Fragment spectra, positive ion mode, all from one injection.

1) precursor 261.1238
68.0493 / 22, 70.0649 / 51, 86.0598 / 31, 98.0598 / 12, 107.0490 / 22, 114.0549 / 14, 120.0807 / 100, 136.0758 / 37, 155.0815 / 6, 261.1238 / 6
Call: Composition C14H17N2O3+; not identified further. Likely class: Carboxylic acids and derivatives. (p = 1.00). It comes off at 33 s.
Assigned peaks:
  68.0493 C4H6N+
  70.0649 C4H8N+
  86.0598 C4H8NO+
  98.0598 C5H8NO+
  107.0490 C7H7O+
  114.0549 C5H8NO2+
  120.0807 C8H10N+
  136.0758 C8H10NO+
  155.0815 C7H11N2O2+
  261.1238 C14H17N2O3+ precursor

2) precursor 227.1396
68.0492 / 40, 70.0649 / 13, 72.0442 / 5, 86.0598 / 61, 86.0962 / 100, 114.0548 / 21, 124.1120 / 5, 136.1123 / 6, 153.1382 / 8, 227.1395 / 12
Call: [M+H]+ of C11H18N2O3. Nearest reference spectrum cyclo(L-Leu-L-4-Hyp), CC(C)CC1NC(=O)C2CC(O)CN2C1=O; the fit is partial, so an isomer is as likely. Belongs to Carboxylic acids and derivatives. It comes off at 37 s.
Assigned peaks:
  68.0492 C4H6N+
  70.0649 C4H8N+
  72.0442 C3H6NO+
  86.0598 C4H8NO+
  86.0962 C5H12N+
  114.0548 C5H8NO2+
  124.1120 C8H14N+
  136.1123 C9H14N+
  153.1382 C9H17N2+
  227.1395 C11H19N2O3+ precursor

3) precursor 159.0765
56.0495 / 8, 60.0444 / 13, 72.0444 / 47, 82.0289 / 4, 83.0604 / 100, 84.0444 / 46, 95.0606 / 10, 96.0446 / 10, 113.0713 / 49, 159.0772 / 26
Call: Formula C6H10N2O3, ion [M+H]+. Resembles 5-hydroxyectoine (CC1=NC(C(=O)O)C(O)CN1) but not peak for peak; possibly an isomer. (Organic acids and derivatives / Carboxylic acids and derivatives). It comes off at 48 s.
Assigned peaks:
  56.0495 C3H6N+
  60.0444 C2H6NO+
  72.0444 C3H6NO+
  83.0604 C4H7N2+
  84.0444 C4H6NO+
  95.0606 C5H7N2+
  96.0446 C5H6NO+
  113.0713 C5H9N2O+
  159.0772 C6H11N2O3+ precursor

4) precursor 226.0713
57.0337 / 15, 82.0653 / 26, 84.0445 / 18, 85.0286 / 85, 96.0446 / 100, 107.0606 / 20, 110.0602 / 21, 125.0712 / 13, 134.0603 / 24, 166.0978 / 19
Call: Composition C10H12NO5+; not identified further. (p = 0.99). It comes off at 69 s.
Assigned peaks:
  57.0337 C3H5O+
  82.0653 C5H8N+
  84.0445 C4H6NO+
  85.0286 C4H5O2+
  96.0446 C5H6NO+
  110.0602 C6H8NO+
  134.0603 C8H8NO+

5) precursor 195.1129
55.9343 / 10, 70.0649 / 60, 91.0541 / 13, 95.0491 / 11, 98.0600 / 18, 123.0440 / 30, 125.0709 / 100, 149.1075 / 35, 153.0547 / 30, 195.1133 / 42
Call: Composition C10H15N2O2+; not identified further. (p = 0.97). It comes off at 78 s.
Assigned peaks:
  70.0649 C4H8N+
  91.0541 C7H7+
  95.0491 C6H7O+
  98.0600 C5H8NO+
  123.0440 C7H7O2+
  125.0709 C6H9N2O+
  149.1075 C9H13N2+
  195.1133 C10H15N2O2+ precursor

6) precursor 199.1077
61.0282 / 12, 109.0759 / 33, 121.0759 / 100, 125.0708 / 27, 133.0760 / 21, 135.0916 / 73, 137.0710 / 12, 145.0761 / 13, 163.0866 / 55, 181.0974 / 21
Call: Likely formula C9H14N2O3 ([M+H]+, ion C9H15N2O3+). Likely class: Diazines. (p = 0.98). It comes off at 99 s.
Assigned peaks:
  61.0282 C2H5O2+
  109.0759 C6H9N2+
  121.0759 C7H9N2+
  125.0708 C6H9N2O+
  133.0760 C8H9N2+
  135.0916 C8H11N2+
  137.0710 C7H9N2O+
  145.0761 C9H9N2+
  163.0866 C9H11N2O+
  181.0974 C9H13N2O2+
Chance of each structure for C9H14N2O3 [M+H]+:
  4-(6-methylpyrazin-2-yl)butane-1,2,3-triol, Cc1cncc(CC(O)C(O)CO)n1: 0.16
  2-Methyl-3-(2',3',4'-trihydroxybutyl)pyrazine, Cc1nccnc1CC(O)C(O)CO: 0.13
  none of these: 0.71

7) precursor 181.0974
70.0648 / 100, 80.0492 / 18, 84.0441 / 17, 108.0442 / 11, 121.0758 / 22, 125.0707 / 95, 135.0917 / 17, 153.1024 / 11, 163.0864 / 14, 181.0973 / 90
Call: Composition C9H13N2O2+; not identified further. (p = 1.00) May be an in-source fragment of scan 6. It comes off at 100 s.
Assigned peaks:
  70.0648 C4H8N+
  80.0492 C5H6N+
  84.0441 C4H6NO+
  108.0442 C6H6NO+
  121.0758 C7H9N2+
  125.0707 C6H9N2O+
  135.0917 C8H11N2+
  153.1024 C8H13N2O+
  163.0864 C9H11N2O+
  181.0973 C9H13N2O2+ precursor

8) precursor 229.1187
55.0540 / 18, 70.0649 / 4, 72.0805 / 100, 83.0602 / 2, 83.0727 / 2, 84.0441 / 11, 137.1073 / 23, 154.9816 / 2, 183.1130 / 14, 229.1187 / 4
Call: Likely formula C10H16N2O4 ([M+H]+, ion C10H17N2O4+). Likely class: Carboxylic acids and derivatives. (p = 0.72). It comes off at 100 s.
Assigned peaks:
  55.0540 C4H7+
  70.0649 C4H8N+
  72.0805 C4H10N+
  84.0441 C4H6NO+
  137.1073 C8H13N2+
  183.1130 C9H15N2O2+
  229.1187 C10H17N2O4+ precursor
Chance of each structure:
  H-glu-val-oh, CC(C)C(NC(=O)C(N)CCC(=O)O)C(=O)O as [M+H-H2O]+: 0.07
  3-(3,6-dioxo-5-propan-2-ylpiperazin-2-yl)propanoic acid, CC(C)C1NC(=O)C(CCC(=O)O)NC1=O as [M+H]+: 0.05
  Pyroglutamylvaline, CC(C)C(NC(=O)C1CCC(=O)N1)C(=O)O as [M+H]+: 0.04
  none of these: 0.84

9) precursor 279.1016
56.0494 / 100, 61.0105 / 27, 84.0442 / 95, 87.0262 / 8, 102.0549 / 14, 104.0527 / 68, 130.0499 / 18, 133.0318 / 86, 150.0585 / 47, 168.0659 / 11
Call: Neutral formula C10H18N2O5S ([M+H]+); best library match gamma-Glutamylmethionine, SMILES CSCCC(NC(=O)CCC(N)C(=O)O)C(=O)O. Belongs to Organic acids and derivatives > Carboxylic acids and derivatives. It comes off at 103 s.
Assigned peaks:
  56.0494 C3H6N+
  61.0105 C2H5S+
  84.0442 C4H6NO+
  87.0262 C4H7S+
  102.0549 C4H8NO2+ (*CCC(N)C(=O)O)
  104.0527 C4H10NS+
  130.0499 C5H8NO3+ (*C(=O)CCC(N)C(=O)O)
  133.0318 C5H9O2S+ (*C(CCSC)C(=O)O)
  150.0585 C5H12NO2S+ (*NC(CCSC)C(=O)O)
  168.0659 C8H10NO3+

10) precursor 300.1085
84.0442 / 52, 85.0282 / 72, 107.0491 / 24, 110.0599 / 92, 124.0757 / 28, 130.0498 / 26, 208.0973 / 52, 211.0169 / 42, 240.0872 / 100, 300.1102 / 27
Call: Likely formula C13H17NO7 ([M+H]+, ion C13H18NO7+). Likely class: Carboxylic acids and derivatives. (p = 0.95). It comes off at 104 s.
Assigned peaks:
  84.0442 C4H6NO+
  85.0282 C4H5O2+
  107.0491 C7H7O+
  110.0599 C6H8NO+
  124.0757 C7H10NO+
  130.0498 C5H8NO3+
  208.0973 C11H14NO3+
  240.0872 C11H14NO5+
  300.1102 C13H18NO7+ precursor

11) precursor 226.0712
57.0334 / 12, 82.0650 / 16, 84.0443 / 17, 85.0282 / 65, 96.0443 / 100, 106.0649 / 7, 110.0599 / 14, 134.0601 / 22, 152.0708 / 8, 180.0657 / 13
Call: Composition C10H12NO5+; not identified further. (p = 0.99). It comes off at 104 s.
Assigned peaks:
  57.0334 C3H5O+
  82.0650 C5H8N+
  84.0443 C4H6NO+
  85.0282 C4H5O2+
  96.0443 C5H6NO+
  106.0649 C7H8N+
  110.0599 C6H8NO+
  134.0601 C8H8NO+
  152.0708 C8H10NO2+
  180.0657 C9H10NO3+

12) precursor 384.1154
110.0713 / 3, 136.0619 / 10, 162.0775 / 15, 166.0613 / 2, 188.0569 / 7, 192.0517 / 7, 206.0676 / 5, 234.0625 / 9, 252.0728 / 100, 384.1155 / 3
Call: Putatively S-N6-succinyladenosine (C14H17N5O8, [M+H]+): OCC1OC(n2cnc3c(NC(CC(=O)O)C(=O)O)ncnc32)C(O)C1O. Belongs to Purine nucleosides. It comes off at 109 s.
Assigned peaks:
  136.0619 C5H6N5+ protonated adenine
  162.0775 C7H8N5+
  188.0569 C8H6N5O+
  192.0517 C7H6N5O2+
  206.0676 C8H8N5O2+
  234.0625 C9H8N5O3+
  252.0728 C9H10N5O4+ (*n1cnc2c(NC(CC(=O)O)C(=O)O)ncnc21)
  384.1155 C14H18N5O8+ precursor

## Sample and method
Species: Amycolatopsis japonicum
Acquired on: Orbitrap ID-X
Preparation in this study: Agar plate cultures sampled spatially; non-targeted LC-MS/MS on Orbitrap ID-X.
Genotype: EDDS gene deletion mutant
Setting: agar plate
Project: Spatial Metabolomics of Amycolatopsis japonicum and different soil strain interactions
